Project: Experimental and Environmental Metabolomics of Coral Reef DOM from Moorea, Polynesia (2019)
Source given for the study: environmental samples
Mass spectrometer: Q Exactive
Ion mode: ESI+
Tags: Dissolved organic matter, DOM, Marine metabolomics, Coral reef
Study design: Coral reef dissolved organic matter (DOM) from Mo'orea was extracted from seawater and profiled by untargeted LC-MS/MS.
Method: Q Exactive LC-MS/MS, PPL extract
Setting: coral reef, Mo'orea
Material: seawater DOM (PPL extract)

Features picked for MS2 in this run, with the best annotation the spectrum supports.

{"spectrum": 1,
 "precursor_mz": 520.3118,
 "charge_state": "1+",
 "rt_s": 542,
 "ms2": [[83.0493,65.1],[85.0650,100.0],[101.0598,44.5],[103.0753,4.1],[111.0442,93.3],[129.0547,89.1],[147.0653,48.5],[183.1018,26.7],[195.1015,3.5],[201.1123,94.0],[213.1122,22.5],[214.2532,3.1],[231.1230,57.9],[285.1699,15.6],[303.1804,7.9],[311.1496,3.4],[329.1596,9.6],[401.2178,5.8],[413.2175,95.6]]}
C25H46NO10+; most likely C25H42O10 as [M+NH4]+. No structure assigned. Estimated probability 0.90.
Assigned peaks: m/z 83.0493 C5H7O+ | m/z 85.0650 C5H9O+ | m/z 101.0598 C5H9O2+ | m/z 103.0753 C5H11O2+ | m/z 111.0442 C6H7O2+ | m/z 147.0653 C6H11O4+ | m/z 183.1018 C10H15O3+ | m/z 201.1123 C10H17O4+ | m/z 213.1122 C11H17O4+ | m/z 231.1230 C11H19O5+ | m/z 285.1699 C15H25O5+ | m/z 303.1804 C15H27O6+ | m/z 329.1596 C16H25O7+ | m/z 401.2178 C20H33O8+

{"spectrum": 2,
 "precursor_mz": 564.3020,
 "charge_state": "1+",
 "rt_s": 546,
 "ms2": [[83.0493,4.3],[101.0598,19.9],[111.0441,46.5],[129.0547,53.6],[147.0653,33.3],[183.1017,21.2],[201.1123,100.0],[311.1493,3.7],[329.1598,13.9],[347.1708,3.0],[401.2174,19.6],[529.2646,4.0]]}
C26H46NO12+; most likely C26H42O12 as [M+NH4]+. No structure assigned. Estimated probability 0.98.
Assigned peaks: m/z 83.0493 C5H7O+ | m/z 101.0598 C5H9O2+ | m/z 111.0441 C6H7O2+ | m/z 147.0653 C6H11O4+ | m/z 183.1017 C10H15O3+ | m/z 201.1123 C10H17O4+ | m/z 329.1598 C16H25O7+ | m/z 401.2174 C20H33O8+ | m/z 529.2646 C26H41O11+ (H2O + NH3 lost)
Candidates for C26H42O12 [M+NH4]+, with the chance of each: 18% O=C(O)CCCCC(=O)OCCCCOC(=O)CCCCC(=O)OCCCCOC(=O)CCCCC(=O)O (in silico) | 82% other

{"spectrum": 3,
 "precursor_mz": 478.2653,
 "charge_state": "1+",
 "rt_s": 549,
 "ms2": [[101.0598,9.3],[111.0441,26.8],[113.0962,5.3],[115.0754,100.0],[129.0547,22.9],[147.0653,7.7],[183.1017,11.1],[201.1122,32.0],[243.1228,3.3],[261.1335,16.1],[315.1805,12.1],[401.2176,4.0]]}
C22H40NO10+; most likely C22H36O10 as [M+NH4]+. No structure assigned. Likely class: Carboxylic acids and derivatives. Estimated probability 0.99.
Assigned peaks: m/z 101.0598 C5H9O2+ | m/z 111.0441 C6H7O2+ | m/z 113.0962 C7H13O+ | m/z 115.0754 C6H11O2+ | m/z 147.0653 C6H11O4+ | m/z 183.1017 C10H15O3+ | m/z 201.1122 C10H17O4+ | m/z 261.1335 C12H21O6+ | m/z 315.1805 C16H27O6+

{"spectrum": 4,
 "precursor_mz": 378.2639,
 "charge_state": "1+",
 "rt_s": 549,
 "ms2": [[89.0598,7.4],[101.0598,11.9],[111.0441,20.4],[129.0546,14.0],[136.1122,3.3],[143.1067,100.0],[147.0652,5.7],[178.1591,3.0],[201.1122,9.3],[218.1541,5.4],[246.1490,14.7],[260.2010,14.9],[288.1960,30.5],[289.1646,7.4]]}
Ion formula C22H36NO4+; adduct and structure open. Estimated probability 0.99.
Assigned peaks: m/z 101.0598 C5H9O2+ | m/z 111.0441 C6H7O2+ | m/z 143.1067 C8H15O2+ | m/z 147.0652 C6H11O4+ | m/z 201.1122 C10H17O4+ | m/z 218.1541 C14H20NO+ | m/z 246.1490 C15H20NO2+ | m/z 260.2010 C17H26NO+ | m/z 288.1960 C18H26NO2+ (C4H10O2 lost)

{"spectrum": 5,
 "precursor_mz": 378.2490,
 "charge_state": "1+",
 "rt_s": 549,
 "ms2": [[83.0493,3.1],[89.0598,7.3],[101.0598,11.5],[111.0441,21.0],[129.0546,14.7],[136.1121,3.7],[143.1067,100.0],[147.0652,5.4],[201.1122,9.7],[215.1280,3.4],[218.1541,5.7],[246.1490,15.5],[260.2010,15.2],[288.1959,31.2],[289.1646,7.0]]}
Ion formula C18H36NO7+; adduct and structure open. Estimated probability 0.99.
Assigned peaks: m/z 89.0598 C4H9O2+ | m/z 101.0598 C5H9O2+ | m/z 111.0441 C6H7O2+ | m/z 143.1067 C8H15O2+ | m/z 147.0652 C6H11O4+ | m/z 201.1122 C10H17O4+ | m/z 246.1490 C15H20NO2+ | m/z 260.2010 C17H26NO+ | m/z 288.1959 C18H26NO2+ (H10O5 lost) | m/z 289.1646 C14H25O6+ (C4H11NO lost)

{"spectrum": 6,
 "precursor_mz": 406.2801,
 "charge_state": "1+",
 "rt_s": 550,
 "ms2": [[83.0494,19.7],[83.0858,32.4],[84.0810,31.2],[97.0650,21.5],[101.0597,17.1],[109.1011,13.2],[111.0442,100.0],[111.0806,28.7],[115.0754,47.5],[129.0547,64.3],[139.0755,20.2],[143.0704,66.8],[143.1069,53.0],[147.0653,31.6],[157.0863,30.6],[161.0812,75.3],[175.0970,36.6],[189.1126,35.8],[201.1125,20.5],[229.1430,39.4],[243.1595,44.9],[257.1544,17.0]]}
Ion formula C20H40NO7+; adduct and structure open. Estimated probability 0.92.
Assigned peaks: m/z 83.0494 C5H7O+ | m/z 83.0858 C6H11+ | m/z 97.0650 C6H9O+ | m/z 101.0597 C5H9O2+ | m/z 109.1011 C8H13+ | m/z 111.0442 C6H7O2+ | m/z 111.0806 C7H11O+ | m/z 115.0754 C6H11O2+ | m/z 139.0755 C8H11O2+ | m/z 143.0704 C7H11O3+ | m/z 143.1069 C8H15O2+ | m/z 147.0653 C6H11O4+ | m/z 157.0863 C8H13O3+ | m/z 161.0812 C7H13O4+ | m/z 175.0970 C8H15O4+ | m/z 189.1126 C9H17O4+ | m/z 201.1125 C10H17O4+ | m/z 229.1430 C12H21O4+ | m/z 243.1595 C13H23O4+

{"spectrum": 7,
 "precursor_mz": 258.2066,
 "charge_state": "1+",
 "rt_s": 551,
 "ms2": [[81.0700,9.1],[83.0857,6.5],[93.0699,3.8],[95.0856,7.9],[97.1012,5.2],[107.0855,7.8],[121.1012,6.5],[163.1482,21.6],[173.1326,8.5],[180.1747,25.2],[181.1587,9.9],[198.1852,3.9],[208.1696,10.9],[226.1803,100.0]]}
Ion formula C14H28NO3+; adduct and structure open. Likely class: Fatty Acyls. Estimated probability 1.00.
Assigned peaks: m/z 81.0700 C6H9+ | m/z 83.0857 C6H11+ | m/z 95.0856 C7H11+ | m/z 97.1012 C7H13+ | m/z 107.0855 C8H11+ | m/z 121.1012 C9H13+ | m/z 163.1482 C12H19+ (C2H9NO3 lost) | m/z 173.1326 C13H17+ (CH11NO3 lost) | m/z 180.1747 C12H22N+ (C2H6O3 lost) | m/z 181.1587 C12H21O+ (C2H7NO2 lost) | m/z 208.1696 C13H22NO+ (CH6O2 lost) | m/z 226.1803 C13H24NO2+ (CH4O lost)

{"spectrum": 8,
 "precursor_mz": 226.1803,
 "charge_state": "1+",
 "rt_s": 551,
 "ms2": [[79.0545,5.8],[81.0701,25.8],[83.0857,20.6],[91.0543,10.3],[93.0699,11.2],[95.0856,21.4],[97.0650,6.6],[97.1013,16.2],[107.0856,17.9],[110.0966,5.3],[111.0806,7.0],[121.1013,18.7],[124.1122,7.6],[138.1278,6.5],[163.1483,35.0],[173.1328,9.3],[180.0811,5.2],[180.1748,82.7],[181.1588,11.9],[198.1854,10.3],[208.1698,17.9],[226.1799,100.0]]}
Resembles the [M+H-H2O]+ spectrum of Brassylic acid (O=C(O)CCCCCCCCCCCC(=O)O, m/z 227.1642); the precursor differs by +HN -O. (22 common, 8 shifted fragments) That gives C13H24NO2+. Reads as O replaced by NH (such as acid to amide). Treat the relationship as a lead only. Co-elutes with 7, which gives this ion as a fragment: possibly formed in the source.
Assigned peaks: m/z 79.0545 C6H7+ | m/z 81.0701 C6H9+ | m/z 83.0857 C6H11+ | m/z 91.0543 C7H7+ | m/z 93.0699 C7H9+ | m/z 95.0856 C7H11+ | m/z 97.0650 C6H9O+ | m/z 97.1013 C7H13+ | m/z 107.0856 C8H11+ | m/z 110.0966 C7H12N+ | m/z 111.0806 C7H11O+ | m/z 121.1013 C9H13+ | m/z 124.1122 C8H14N+ | m/z 138.1278 C9H16N+ (C4H8O2 lost) | m/z 163.1483 C12H19+ (CH5NO2 lost) | m/z 173.1328 C13H17+ (2 H2O + NH3 lost) | m/z 180.1748 C12H22N+ (CH2O2 lost) | m/z 181.1588 C12H21O+ (CH3NO lost) | m/z 208.1698 C13H22NO+ (H2O lost) | m/z 226.1799 C13H24NO2+ (precursor)
